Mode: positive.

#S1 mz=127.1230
m=58.0656 i=901 C3H8N+ (loss of C4H7N)
m=70.0654 i=454 C4H8N+ (loss of C3H7N)
m=81.0449 i=9262
m=82.0653 i=1022 C5H8N+ (loss of C2H7N)
m=83.0605 i=886 C4H7N2+ (loss of C3H8)
m=84.0809 i=9999 C5H10N+ (loss of C2H5N)
m=85.0762 i=793 C4H9N2+ (loss of C3H6)
m=99.0553 i=509
m=100.0243 i=1058
m=100.0757 i=366
m=105.0033 i=843
m=109.0763 i=360
m=110.0715 i=366
m=127.1230 i=918 C7H15N2+ (precursor)
Ion formula C7H15N2+; adduct and structure open. Elutes at 18 s.

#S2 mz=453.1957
m=70.0654 i=457 C4H8N+
m=72.0810 i=188
m=128.0318 i=1366 C3H7NNaO3+
m=219.1106 i=1532 C10H16N2NaO2+
m=225.0844 i=339 C8H14N2NaO4+
m=237.1210 i=505 C10H18N2NaO3+
m=262.1525 i=166
m=278.1472 i=378 C12H21N3NaO3+
m=294.1425 i=178
m=306.1418 i=1033 C13H21N3NaO4+
m=324.1529 i=5039 C13H23N3NaO5+
m=325.1559 i=418
m=435.1862 i=320 C18H28N4NaO7+ (loss of H2O)
m=453.1956 i=9999 C18H30N4NaO8+ (precursor)
C18H30N4NaO8+; most likely C18H30N4O8 as [M+Na]+. No structure assigned. Class: Polypeptides. Elutes at 36 s.
Chance of each structure for C18H30N4O8 [M+Na]+: CC(C)C(N)C(=O)N1CCCC1C(=O)NC(CO)C(=O)NC(CCC(=O)O)C(=O)O (in silico): 0.18; something else: 0.82

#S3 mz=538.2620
m=70.0654 i=2071 C4H8N+
m=86.0965 i=782 C5H12N+
m=110.0713 i=9999 C5H8N3+
m=127.0866 i=3847 C6H11N2O+
m=138.0662 i=491 C6H8N3O+
m=155.0816 i=2920 C7H11N2O2+
m=156.0764 i=925 C6H10N3O2+
m=183.1493 i=449 C10H19N2O+
m=228.1707 i=726 C11H22N3O2+
m=253.0931 i=1123 C10H13N4O4+
m=271.1035 i=4394 C10H15N4O5+
m=377.2294 i=393
m=405.2247 i=570
m=538.2615 i=917 C23H36N7O8+ (precursor)
C23H36N7O8+; most likely C23H35N7O8 as [M+H]+. No structure assigned. Class: Polypeptides. Elutes at 38 s.
Chance of each structure for C23H35N7O8 [M+H]+: CC(C)CC(NC(=O)C1CCCN1C(=O)CN)C(=O)NC(Cc1cnc[nH]1)C(=O)NC(CC(=O)O)C(=O)O (in silico): 0.17; something else: 0.83

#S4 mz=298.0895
m=70.0654 i=801 C4H8N+
m=83.0105 i=545 C2H4NaO2+
m=84.0445 i=389 C4H6NO+
m=84.0809 i=126
m=86.0964 i=119
m=101.0710 i=149
m=113.0209 i=517 C3H6NaO3+
m=138.0550 i=150 C7H8NO2+
m=148.0371 i=150 C6H7NNaO2+
m=152.0567 i=217
m=208.0581 i=1409 C8H11NNaO4+ (loss of C3H6O3)
m=226.0687 i=4011 C8H13NNaO5+ (loss of C3H4O2)
m=227.0718 i=143
m=298.0894 i=9999 C11H17NNaO7+ (precursor)
Level 3: related to the [M+Na]+ ion of N-Acetylmuramic Acid, CC(O)=NC1C(O)OC(CO)C(O)C1OC(C)C(=O)O, with -H2O (-18.0106 Da). Ion formula C11H17NNaO7+. Treat the relationship as a lead only. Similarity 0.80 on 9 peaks. Elutes at 38 s.

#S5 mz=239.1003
m=70.0654 i=2993 C4H8N+
m=84.0445 i=1124 C4H6NO+
m=84.0809 i=3100 C5H10N+
m=86.0965 i=911 C5H12N+
m=98.0213 i=2202 C2H5NNaO2+
m=110.0713 i=1550
m=116.0706 i=637 C5H10NO2+
m=116.9924 i=377
m=129.0659 i=379
m=129.1022 i=1391 C6H13N2O+
m=142.0475 i=7587 C4H9NNaO3+ (loss of C5H7NO)
m=180.9906 i=891
m=195.0741 i=9999 C7H12N2NaO3+ (loss of C2H4O)
m=239.1002 i=7148 C9H16N2NaO4+ (precursor)
C9H16N2NaO4+; most likely C9H16N2O4 as [M+Na]+. No structure assigned. Class: Carboxylic acids and derivatives. Elutes at 28 s.
Chance of each structure for C9H16N2O4 [M+Na]+: H-thr-pro-oh, CC(O)C(N)C(=O)N1CCCC1C(=O)O: 0.41; prolylthreonine, CC(O)C(NC(=O)C1CCCN1)C(=O)O: 0.07; something else: 0.52

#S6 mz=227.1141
m=70.0654 i=981 C4H8N+
m=83.0605 i=1092 C4H7N2+
m=84.0445 i=1470 C4H6NO+
m=93.0447 i=183 C5H5N2+
m=110.0713 i=9999 C5H8N3+
m=111.0747 i=218
m=116.0706 i=2734
m=129.0658 i=245
m=138.0663 i=342 C6H8N3O+ (loss of C3H7NO2)
m=156.0769 i=424 C6H10N3O2+ (loss of C3H5NO)
m=181.0966 i=290
m=181.1089 i=393 C8H13N4O+ (loss of CH2O2)
m=209.1049 i=992
m=227.1145 i=1099 C9H15N4O3+ (precursor)
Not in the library, but it fragments like Histidinyl-Isoleucine (CCC(C)C(NC(=O)C(N)Cc1c[nH]cn1)C(=O)O) offset by -42.0470 = -C3H6. Formula C9H14N4O3, [M+H]+. The link is tentative. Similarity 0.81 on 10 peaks. Elutes at 21 s.

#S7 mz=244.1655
m=70.0655 i=9999 C4H8N+
m=84.0445 i=458 C4H6NO+
m=84.0809 i=3713 C5H10N+
m=86.0965 i=442 C5H12N+
m=101.1074 i=601 C5H13N2+
m=116.0707 i=795 C5H10NO2+
m=129.1022 i=2474 C6H13N2O+
m=130.0863 i=1187 C6H12NO2+
m=147.1128 i=2101 C6H15N2O2+ (loss of C5H7NO)
m=186.9120 i=1442
m=204.9226 i=448
m=226.1193 i=477
m=226.1550 i=701 C11H20N3O2+ (loss of H2O)
m=244.1657 i=2367 C11H22N3O3+ (precursor)
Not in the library, but it fragments like isoleucyl-lysine (CCC(C)C(N)C(=O)NC(CCCCN)C(=O)O) offset by -16.0313 = -CH4. Formula C11H21N3O3, [M+H]+. Treat the relationship as a lead only. Elutes at 32 s.

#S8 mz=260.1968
m=72.0810 i=206
m=84.0808 i=9999 C5H10N+
m=85.0841 i=273
m=86.0964 i=860 C5H12N+
m=101.1073 i=422 C5H13N2+
m=102.0912 i=159 C5H12NO+
m=129.1022 i=2369 C6H13N2O+
m=130.0499 i=283 C5H8NO3+
m=130.0863 i=192 C6H12NO2+
m=132.1019 i=257 C6H14NO2+
m=147.0764 i=529 C5H11N2O3+
m=147.1127 i=438 C6H15N2O2+
m=243.1702 i=1004 C12H23N2O3+ (loss of NH3)
m=260.1967 i=1662 C12H26N3O3+ (precursor)
Neutral formula C12H25N3O3 ([M+H]+); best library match H-Lys-Leu-OH, SMILES CC(C)CC(NC(=O)C(N)CCCCN)C(=O)O. The spectrum does not separate it from Lysyl-Isoleucine (CCC(C)C(NC(=O)C(N)CCCCN)C(=O)O). Compound class: Organic acids and derivatives > Carboxylic acids and derivatives. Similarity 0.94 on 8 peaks. Elutes at 29 s.

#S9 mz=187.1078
m=70.0654 i=2917 C4H8N+
m=71.0687 i=125
m=72.0810 i=687 C4H10N+
m=84.0445 i=216
m=84.0809 i=396
m=86.0965 i=382
m=116.0706 i=9999 C5H10NO2+ (loss of C3H5NO)
m=117.0739 i=314
m=128.0706 i=158
m=129.1022 i=151
m=130.0864 i=157
m=144.1383 i=129
m=175.1189 i=313
m=187.1076 i=1014 C8H15N2O3+ (precursor)
Ion formula C8H15N2O3+; adduct and structure open. Class: Carboxylic acids and derivatives. Elutes at 27 s.

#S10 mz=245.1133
m=70.0655 i=9999 C4H8N+
m=71.0687 i=181
m=84.0809 i=2121 C5H10N+
m=116.0706 i=332
m=129.1022 i=425 C6H13N2O+
m=147.1129 i=327
m=148.0605 i=233
m=186.9120 i=1611
m=204.9226 i=454
m=205.0683 i=626
m=226.1189 i=267
m=227.1026 i=298
m=229.1547 i=217
m=245.1130 i=2369 C10H17N2O5+ (precursor)
Ion formula C10H17N2O5+; adduct and structure open. Class: Carboxylic acids and derivatives. Elutes at 24 s.

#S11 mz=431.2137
m=60.0448 i=323
m=70.0654 i=9999 C4H8N+
m=72.0810 i=1476 C4H10N+
m=98.0601 i=338
m=148.0604 i=779 C5H10NO4+
m=157.0972 i=1466 C7H13N2O2+
m=169.1336 i=2252 C9H17N2O+
m=185.0921 i=2145 C8H13N2O3+
m=197.1284 i=1743 C10H17N2O2+
m=217.0821 i=945 C8H13N2O5+
m=235.0925 i=2252 C8H15N2O6+
m=284.1601 i=313
m=332.1451 i=3715 C13H22N3O7+ (loss of C5H9NO)
m=431.2135 i=1921 C18H31N4O8+ (precursor)
C18H31N4O8+; most likely C18H30N4O8 as [M+H]+. No structure assigned. Class: Polypeptides. Elutes at 35 s.
Chance of each structure for C18H30N4O8 [M+H]+: CC(C)C(N)C(=O)N1CCCC1C(=O)NC(CO)C(=O)NC(CCC(=O)O)C(=O)O (in silico): 0.20; something else: 0.80

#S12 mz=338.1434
m=124.0370 i=99 C4H7NNaO2+
m=151.0480 i=125 C5H8N2NaO2+
m=152.0320 i=214 C5H7NNaO3+
m=168.0744 i=436 C5H11N3NaO2+
m=178.0589 i=106 C6H9N3NaO2+
m=192.0743 i=157 C7H11N3NaO2+
m=193.0584 i=856 C7H10N2NaO3+
m=210.0850 i=155 C7H13N3NaO3+
m=278.1217 i=108 C10H17N5NaO3+ (loss of C2H4O2)
m=279.1063 i=162 C10H16N4NaO4+ (loss of C2H5NO)
m=293.1216 i=1248 C11H18N4NaO4+ (loss of CH3NO)
m=320.1328 i=375 C12H19N5NaO4+ (loss of H2O)
m=321.1166 i=1127 C12H18N4NaO5+ (loss of NH3)
m=338.1433 i=9999 C12H21N5NaO5+ (precursor)
C12H21N5NaO5+; most likely C12H21N5O5 as [M+Na]+. No structure assigned. Class: Carboxylic acids and derivatives. Elutes at 19 s.
Chance of each structure for C12H21N5O5 [M+Na]+: N2-Acetyl-glutaminyl-glutamamide, CC(=O)NC(CCC(N)=O)C(=O)NC(CCC(N)=O)C(N)=O: 0.54; something else: 0.46

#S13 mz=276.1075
m=70.0654 i=514 C4H8N+
m=84.0445 i=939 C4H6NO+
m=84.0809 i=652 C5H10N+
m=96.0444 i=542 C5H6NO+
m=98.0600 i=619 C5H8NO+
m=110.0713 i=388
m=120.0807 i=303
m=126.0550 i=1937 C6H8NO2+
m=129.1022 i=449
m=138.0550 i=9999 C7H8NO2+
m=139.0585 i=311
m=144.0656 i=2286 C6H10NO3+
m=168.0656 i=1535 C8H10NO3+
m=186.0761 i=974 C8H12NO4+ (loss of C3H6O3)
Ion formula C11H18NO7+; adduct and structure open. Class: Organooxygen compounds. Elutes at 39 s.

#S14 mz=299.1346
m=60.0449 i=500 C2H6NO+
m=80.9480 i=391
m=84.0445 i=9999 C4H6NO+
m=101.0710 i=5341 C4H9N2O+
m=126.0549 i=418 C6H8NO2+
m=129.0659 i=1262 C5H9N2O2+
m=143.0816 i=2106 C6H11N2O2+
m=144.9874 i=254
m=154.0496 i=269
m=164.9309 i=442
m=171.0765 i=3232 C7H11N2O3+
m=180.9044 i=692
m=240.0980 i=762 C10H14N3O4+ (loss of C2H5NO)
m=241.0293 i=417
C12H19N4O5+; most likely C12H18N4O5 as [M+H]+. No structure assigned. Class: Carboxylic acids and derivatives. Elutes at 23 s.
Chance of each structure for C12H18N4O5 [M+H]+: CC(=O)NC(CCC(N)=O)C(=O)NC1CCC(=O)NC1=O (in silico): 0.16; CC(=O)NC(CCC(N)=O)C(=O)NC(=O)C1CCC(=O)N1 (in silico): 0.03; something else: 0.81

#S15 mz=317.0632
m=57.0339 i=562 C3H5O+
m=81.0336 i=879 C5H5O+
m=84.0808 i=546
m=85.0286 i=384
m=97.0283 i=573 C5H5O2+
m=98.9842 i=9999 H4O4P+
m=99.0441 i=452 C5H7O2+
m=109.0285 i=4675 C6H5O2+
m=127.0392 i=714 C6H7O3+
m=155.0110 i=396
m=171.0054 i=567 C3H8O6P+
m=173.0213 i=2108 C3H10O6P+
m=207.0050 i=3322 C6H8O6P+
m=243.0280 i=414
Ion formula C9H18O10P+; adduct and structure open. Elutes at 13 s.

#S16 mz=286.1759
m=70.0654 i=9999 C4H8N+
m=72.0811 i=2004 C4H10N+
m=112.0869 i=2114 C5H10N3+
m=157.1085 i=1378
m=169.1336 i=1160 C9H17N2O+
m=181.0972 i=1611 C9H13N2O2+
m=187.1078 i=9389 C8H15N2O3+ (loss of C5H9NO)
m=197.1283 i=865 C10H17N2O2+ (loss of C3H7NO2)
m=199.1078 i=1192 C9H15N2O3+ (loss of C4H9NO)
m=209.0920 i=1197 C10H13N2O3+ (loss of C3H11NO)
m=227.1029 i=2031 C10H15N2O4+ (loss of C3H9N)
m=241.1295 i=1193
m=258.1560 i=3598
m=286.1765 i=908 C13H24N3O4+ (precursor)
C13H24N3O4+; most likely C13H23N3O4 as [M+H]+. No structure assigned. Elutes at 35 s.
Chance of each structure for C13H23N3O4 [M+H]+: Val-Pro-Ala, CC(NC(=O)C1CCCN1C(=O)C(N)C(C)C)C(=O)O: 0.29; something else: 0.71

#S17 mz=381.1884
m=80.9480 i=1410
m=110.0713 i=9999 C5H8N3+
m=116.0707 i=610 C5H10NO2+
m=123.0552 i=407 C6H7N2O+
m=138.0663 i=455 C6H8N3O+
m=155.0928 i=7177 C6H11N4O+
m=221.1034 i=1030 C10H13N4O2+
m=226.1186 i=1797 C10H16N3O3+
m=227.1026 i=1534 C10H15N2O4+
m=248.1141 i=1021 C11H14N5O2+
m=249.0981 i=3991 C11H13N4O3+
m=266.1246 i=6005 C11H16N5O3+
m=346.1513 i=609 C16H20N5O4+ (loss of H2O + NH3)
m=381.1878 i=1321 C16H25N6O5+ (precursor)
C16H25N6O5+; most likely C16H24N6O5 as [M+H]+. No structure assigned. Class: Carboxylic acids and derivatives. Elutes at 21 s.
Chance of each structure for C16H24N6O5 [M+H]+: NC(=O)CCC(NC(=O)C(N)Cc1cnc[nH]1)C(=O)N1CCCC1C(=O)O: 0.43; something else: 0.57

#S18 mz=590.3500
m=80.9481 i=415
m=84.0809 i=2942 C5H10N+
m=129.1023 i=9999 C6H13N2O+
m=183.1494 i=446 C10H19N2O+
m=198.1242 i=452 C9H16N3O2+
m=216.1344 i=2137 C9H18N3O3+
m=228.1709 i=838 C11H22N3O2+
m=256.1655 i=696 C12H22N3O3+
m=259.1282 i=430 C11H19N2O5+
m=276.1549 i=2008 C11H22N3O5+
m=297.1919 i=681
m=315.2024 i=959 C14H27N4O4+
m=375.2236 i=462 C16H31N4O6+
m=590.3508 i=1306 C25H48N7O9+ (precursor)
C25H48N7O9+; most likely C25H47N7O9 as [M+H]+. No structure assigned. Class: Polypeptides. Elutes at 25 s.
Chance of each structure for C25H47N7O9 [M+H]+: CC(C)C(NC(=O)C(CCCCN)NC(=O)C(N)CO)C(=O)NC(CCCCN)C(=O)NC(CCC(=O)O)C(=O)O (in silico): 0.12; something else: 0.88

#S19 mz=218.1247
m=60.0561 i=1791
m=62.9821 i=651
m=70.0654 i=4279 C4H8N+
m=74.0604 i=905 C3H8NO+
m=80.9481 i=820
m=82.9450 i=4555
m=84.0809 i=682 C5H10N+
m=90.9767 i=1422
m=116.0706 i=3830 C5H10NO2+
m=158.0190 i=1778
m=158.0927 i=1131 C6H12N3O2+ (loss of CH4N2O)
m=175.1190 i=9999 C6H15N4O2+ (loss of HNCO)
m=201.0989 i=1887 C7H13N4O3+ (loss of NH3)
m=218.1241 i=2629 C7H16N5O3+ (precursor)
C7H16N5O3+; most likely C7H15N5O3 as [M+H]+. No structure assigned. Class: Carboxylic acids and derivatives. Elutes at 25 s.
Chance of each structure for C7H15N5O3 [M+H]+: carbamoyl 2-amino-5-(diaminomethylideneamino)pentanoate, NC(=O)OC(=O)C(N)CCCN=C(N)N: 0.13; NC(=O)NC(CCCN=C(N)N)C(=O)O: 0.09; something else: 0.78

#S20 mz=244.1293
m=70.0654 i=9999 C4H8N+
m=72.0810 i=1051 C4H10N+
m=83.0605 i=2915 C4H7N2+
m=84.0445 i=3496 C4H6NO+
m=84.0809 i=1786 C5H10N+
m=110.0712 i=453 C5H8N3+
m=116.0706 i=8246 C5H10NO2+
m=129.0658 i=1224 C5H9N2O2+
m=129.1022 i=872 C6H13N2O+
m=181.0972 i=1278 C9H13N2O2+ (loss of CH5NO2)
m=186.9121 i=428
m=209.0922 i=1310 C10H13N2O3+ (loss of H2O + NH3)
m=226.1187 i=9096 C10H16N3O3+ (loss of H2O)
m=227.1026 i=6928 C10H15N2O4+ (loss of NH3)
Ion formula C10H18N3O4+; adduct and structure open. Class: Carboxylic acids and derivatives. Elutes at 27 s.

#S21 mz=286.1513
m=70.0654 i=9999 C4H8N+
m=72.0810 i=1803 C4H10N+
m=112.0869 i=2088 C5H10N3+
m=157.1085 i=1383 C6H13N4O+
m=169.1335 i=981 C9H17N2O+
m=181.0972 i=1795 C9H13N2O2+
m=187.1077 i=8881 C8H15N2O3+ (loss of C3H5N3O)
m=197.1281 i=865 C10H17N2O2+ (loss of CH3N3O2)
m=199.1077 i=1164 C9H15N2O3+ (loss of C2H5N3O)
m=209.0921 i=1206 C10H13N2O3+ (loss of CH7N3O)
m=227.1027 i=2086 C10H15N2O4+ (loss of CH5N3)
m=241.1295 i=1326 C10H17N4O3+ (loss of CH3NO)
m=258.1559 i=3415 C10H20N5O3+ (loss of CO)
m=286.1501 i=6865 C11H20N5O4+ (precursor)
C11H20N5O4+; most likely C11H19N5O4 as [M+H]+. No structure assigned. Class: Carboxylic acids and derivatives. Elutes at 35 s.
Chance of each structure for C11H19N5O4 [M+H]+: cyclo(L-arginyl-glutamyl), N=C(N)NCCCC1NC(=O)C(CCC(=O)O)NC1=O: 0.41; NC(N)=NCCCC(N)C(=O)OC(=O)C1CCC(=O)N1: 0.03; CC1OC(=O)C(CCCNC(=N)N)NC(=O)CNC1=O (in silico): 0.03; something else: 0.53

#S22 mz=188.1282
m=57.0340 i=679 C3H5O+
m=60.0812 i=4399 C3H10N+
m=67.0546 i=958 C5H7+
m=69.0338 i=446 C4H5O+
m=70.0654 i=2715 C4H8N+
m=83.0493 i=445 C5H7O+
m=84.0809 i=2873 C5H10N+
m=116.0706 i=398
m=129.0545 i=732 C6H9O3+ (loss of C3H9N)
m=130.0863 i=2406 C6H12NO2+ (loss of C3H6O)
m=144.1383 i=9999 C8H18NO+ (loss of CO2)
m=145.1418 i=516
m=171.1492 i=701
m=188.1281 i=8744 C9H18NO3+ (precursor)
Ion formula C9H18NO3+; adduct and structure open. Elutes at 23 s.

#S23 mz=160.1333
m=55.0547 i=983 C4H7+
m=59.0496 i=170
m=60.0812 i=2871 C3H10N+
m=61.0845 i=51
m=70.0654 i=154
m=83.0493 i=549 C5H7O+ (loss of C3H11NO)
m=84.0445 i=81
m=101.0597 i=4492 C5H9O2+ (loss of C3H9N)
m=102.0630 i=100
m=113.0706 i=85
m=133.0348 i=56
m=144.0656 i=63
m=160.1333 i=9999 C8H18NO2+ (precursor)
Ion formula C8H18NO2+; adduct and structure open. Elutes at 20 s.

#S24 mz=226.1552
m=70.0654 i=2673 C4H8N+
m=82.0653 i=4040 C5H8N+
m=83.0605 i=2095 C4H7N2+
m=84.0445 i=2174 C4H6NO+
m=84.0809 i=1036 C5H10N+
m=90.9767 i=806
m=110.0713 i=2444 C5H8N3+
m=116.0706 i=5322 C5H10NO2+
m=125.0710 i=1634 C6H9N2O+
m=148.0368 i=692
m=181.0967 i=583 C9H13N2O2+ (loss of C2H7N)
m=209.1285 i=9999 C11H17N2O2+ (loss of NH3)
m=210.1320 i=579
m=226.1551 i=5502 C11H20N3O2+ (precursor)
Ion formula C11H20N3O2+; adduct and structure open. Elutes at 31 s.

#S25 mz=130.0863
m=56.0499 i=157
m=70.0655 i=226
m=84.0445 i=3171 C4H6NO+ (loss of C2H6O)
m=84.0809 i=9999 C5H10N+ (loss of CH2O2)
m=85.0285 i=112
m=85.0478 i=118
m=85.0842 i=348
m=107.0010 i=129
m=112.1121 i=624
m=130.0863 i=3696 C6H12NO2+ (precursor)
Ion formula C6H12NO2+; adduct and structure open. Class: Carboxylic acids and derivatives. May be an in-source fragment. Elutes at 17 s.

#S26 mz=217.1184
m=56.0500 i=296 C3H6N+
m=70.0654 i=1774 C4H8N+ pyrrolinium (proline/pyrrolidine immonium)
m=74.0603 i=3496 C3H8NO+
m=80.9480 i=392
m=84.0445 i=228 C4H6NO+
m=84.0808 i=108 C5H10N+
m=114.0551 i=173 C5H8NO2+
m=116.0706 i=9999 C5H10NO2+
m=117.0740 i=260
m=129.1022 i=165 C6H13N2O+ (loss of C3H4O3)
m=153.1024 i=116 C8H13N2O+ (loss of CH2O2 + H2O)
m=155.0814 i=121 C7H11N2O2+ (loss of C2H6O2)
m=199.1077 i=509 C9H15N2O3+ (loss of H2O)
m=217.1185 i=1634 C9H17N2O4+ (precursor)
H-thr-pro-oh, C9H16N2O4, [M+H]+, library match (level 2). SMILES C1CCN(C(=O)C(N)C(C)O)C1C(=O)O. Compound class: Organic acids and derivatives > Carboxylic acids and derivatives. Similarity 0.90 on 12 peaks. Elutes at 27 s.

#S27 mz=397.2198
m=86.0965 i=755 C5H12N+
m=110.0714 i=9999 C5H8N3+
m=123.0529 i=476
m=138.0662 i=510 C6H8N3O+
m=143.1180 i=1566 C7H15N2O+
m=144.1020 i=9081 C7H14NO2+
m=156.0770 i=607 C6H10N3O2+
m=195.1129 i=985 C10H15N2O2+
m=209.1034 i=1626 C9H13N4O2+
m=227.1140 i=4851 C9H15N4O3+
m=254.1611 i=5122 C11H20N5O2+
m=290.1609 i=1545 C14H20N5O2+
m=308.1715 i=1235 C14H22N5O3+ (loss of C3H7NO2)
m=397.2197 i=1440 C17H29N6O5+ (precursor)
C17H29N6O5+; most likely C17H28N6O5 as [M+H]+. No structure assigned. Class: Polypeptides. Elutes at 37 s.
Chance of each structure for C17H28N6O5 [M+H]+: CC(C)CC(NC(=O)CN)C(=O)NC(Cc1cnc[nH]1)C(=O)NC(C)C(=O)O (in silico): 0.12; CCC(C)C(NC(=O)CN)C(=O)NC(Cc1cnc[nH]1)C(=O)NC(C)C(=O)O (in silico): 0.10; something else: 0.78

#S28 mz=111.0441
m=55.0184 i=2602 C3H3O+ (loss of C3H4O)
m=55.0547 i=7367 C4H7+ (loss of C2O2)
m=56.0500 i=565
m=65.0390 i=1188 C5H5+ (loss of CH2O2)
m=67.0545 i=451 C5H7+ (loss of CO2)
m=69.0339 i=2966 C4H5O+ (loss of C2H2O)
m=70.0655 i=696
m=82.0527 i=696
m=83.0493 i=9999 C5H7O+ (loss of CO)
m=83.0604 i=3806
m=93.0448 i=1982
m=97.0077 i=426
m=105.0034 i=329
m=111.0441 i=4782 C6H7O2+ (precursor)
C6H7O2+; most likely C6H6O2 as [M+H]+. No structure assigned. Elutes at 26 s.
Chance of each structure for C6H6O2 [M+H]+: 2-Furanacetaldehyde, O=CCc1ccco1: 0.39; Hydroquinone, Oc1ccc(O)cc1: 0.05; Resorcinol, Oc1cccc(O)c1: 0.04; 2-(furan-3-yl)acetaldehyde, O=CCc1ccoc1: 0.03; something else: 0.49

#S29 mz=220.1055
m=62.9822 i=677
m=82.9450 i=1697
m=90.9767 i=698
m=117.0423 i=3791 C5H6N2Na+
m=133.0372 i=9999 C5H6N2NaO+ (loss of C4H9NO)
m=146.0689 i=6630 C6H9N3Na+ (loss of C3H6O2)
m=158.1539 i=748
m=159.0506 i=693
m=160.0846 i=5239 C7H11N3Na+ (loss of C2H4O2)
m=176.0798 i=737 C7H11N3NaO+ (loss of C2H4O)
m=176.1156 i=2107 C8H15N3Na+ (loss of CO2)
m=177.0611 i=2225
m=188.1282 i=781
m=220.1058 i=5141 C9H15N3NaO2+ (precursor)
C9H15N3NaO2+; most likely C9H15N3O2 as [M+Na]+. No structure assigned. Class: Carboxylic acids and derivatives. Elutes at 19 s.
Chance of each structure for C9H15N3O2 [M+Na]+: Hercynine, C[N+](C)(C)C(Cc1cnc[nH]1)C(=O)[O-]: 0.35; 2-[ethyl(methyl)amino]-3-(1H-imidazol-5-yl)propanoic acid, CCN(C)C(Cc1cnc[nH]1)C(=O)O: 0.10; something else: 0.55

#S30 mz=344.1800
m=70.0655 i=8788 C4H8N+
m=72.0811 i=1660 C4H10N+
m=86.0966 i=286
m=120.0655 i=322
m=129.1020 i=467 C6H13N2O+
m=148.0606 i=467 C5H10NO4+
m=164.9303 i=1064
m=169.1335 i=1207 C9H17N2O+
m=186.9120 i=372
m=197.1286 i=1083 C10H17N2O2+
m=227.0502 i=343
m=245.1132 i=9999 C10H17N2O5+ (loss of C5H9NO)
m=246.1165 i=527
m=344.1814 i=1319 C15H26N3O6+ (precursor)
C15H26N3O6+; most likely C15H25N3O6 as [M+H]+. No structure assigned. Class: Polypeptides. Elutes at 21 s.
Chance of each structure for C15H25N3O6 [M+H]+: Val-Pro-Glu, CC(C)C(N)C(=O)N1CCCC1C(=O)NC(CCC(=O)O)C(=O)O: 0.53; something else: 0.47

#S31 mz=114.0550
m=55.0184 i=2367 C3H3O+ (loss of C2H5NO)
m=60.0448 i=1282 C2H6NO+ (loss of C3H2O)
m=68.0498 i=569 C4H6N+ (loss of CH2O2)
m=70.0655 i=147
m=72.0447 i=9999 C3H6NO+ (loss of C2H2O)
m=72.9374 i=637
m=73.0479 i=154
m=86.0602 i=319
m=87.0554 i=699
m=90.9478 i=182
m=114.0550 i=3381 C5H8NO2+ (precursor)
Ion formula C5H8NO2+; adduct and structure open. Elutes at 28 s.

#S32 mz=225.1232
m=70.0655 i=1749 C4H8N+
m=82.0653 i=9999 C5H8N+
m=83.0606 i=1010 C4H7N2+
m=84.0809 i=551 C5H10N+
m=112.0369 i=381
m=116.0706 i=3156 C5H10NO2+
m=125.0709 i=405 C6H9N2O+
m=128.0707 i=861 C6H10NO2+ (loss of C5H7NO)
m=129.1022 i=328
m=136.0760 i=331
m=164.9308 i=2411
m=179.1180 i=508 C10H15N2O+ (loss of CH2O2)
m=209.1286 i=2259
m=225.1232 i=6596 C11H17N2O3+ (precursor)
C11H17N2O3+; most likely C11H16N2O3 as [M+H]+. No structure assigned. Class: Carboxylic acids and derivatives. Elutes at 32 s.
Chance of each structure for C11H16N2O3 [M+H]+: O=C(O)C1CCCN1C(=O)C1CCC=CN1 (in silico): 0.12; something else: 0.88

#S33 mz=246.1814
m=70.0654 i=3623 C4H8N+
m=71.0687 i=508
m=72.0810 i=377
m=84.0809 i=9999 C5H10N+
m=85.0842 i=240
m=101.1073 i=432 C5H13N2+
m=129.1022 i=2093 C6H13N2O+
m=130.0863 i=474 C6H12NO2+
m=147.1128 i=1276 C6H15N2O2+ (loss of C5H9NO)
m=186.9120 i=825
m=204.9227 i=244
m=205.0683 i=3960
m=229.1547 i=1443 C11H21N2O3+ (loss of NH3)
m=246.1811 i=2273 C11H24N3O3+ (precursor)
C11H24N3O3+; most likely C11H23N3O3 as [M+H]+. No structure assigned. Class: Carboxylic acids and derivatives. Elutes at 22 s.
Chance of each structure for C11H23N3O3 [M+H]+: Lysylvaline, CC(C)C(NC(=O)C(N)CCCCN)C(=O)O: 0.30; Valyllysine, CC(C)C(N)C(=O)NC(CCCCN)C(=O)O: 0.05; something else: 0.65

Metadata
Source given for the study: food fermentation metagenome
Mass spectrometer: Q Exactive
Preparation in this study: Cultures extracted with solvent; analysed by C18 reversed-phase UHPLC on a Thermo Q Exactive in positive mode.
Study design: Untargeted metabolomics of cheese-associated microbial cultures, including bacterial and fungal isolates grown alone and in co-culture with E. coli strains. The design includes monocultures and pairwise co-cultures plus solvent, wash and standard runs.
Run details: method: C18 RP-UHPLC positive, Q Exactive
Dataset: cheese cultures - Jan 2018
